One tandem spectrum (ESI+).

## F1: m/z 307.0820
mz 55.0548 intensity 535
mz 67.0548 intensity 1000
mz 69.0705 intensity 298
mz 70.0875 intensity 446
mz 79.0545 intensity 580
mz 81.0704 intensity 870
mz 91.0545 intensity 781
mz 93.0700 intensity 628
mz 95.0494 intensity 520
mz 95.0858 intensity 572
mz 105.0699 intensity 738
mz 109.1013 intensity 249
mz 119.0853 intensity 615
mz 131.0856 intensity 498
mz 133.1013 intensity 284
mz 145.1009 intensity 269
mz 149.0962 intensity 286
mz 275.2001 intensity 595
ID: Formula only (level 4): C15H14O7, [M+H]+. RT = 351 s.
Assigned peaks: 55.0548 C4H7+; 67.0548 C5H7+; 69.0705 C5H9+; 79.0545 C6H7+; 81.0704 C6H9+; 91.0545 C7H7+; 93.0700 C7H9+; 95.0494 C6H7O+; 95.0858 C7H11+; 105.0699 C8H9+; 119.0853 C9H11+ (C6H4O7 lost); 131.0856 C10H11+ (C5H4O7 lost); 145.1009 C11H13+ (C4H2O7 lost)

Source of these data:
Source: Papio
Acquired on: Q Exactive
Preparation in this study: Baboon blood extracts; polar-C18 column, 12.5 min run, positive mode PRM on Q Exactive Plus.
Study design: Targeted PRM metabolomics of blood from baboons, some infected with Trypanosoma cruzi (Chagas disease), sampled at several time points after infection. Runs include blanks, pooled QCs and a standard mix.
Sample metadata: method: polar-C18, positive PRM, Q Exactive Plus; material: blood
Project: Massive UTEP BB Pos PRM 04192019
Accession: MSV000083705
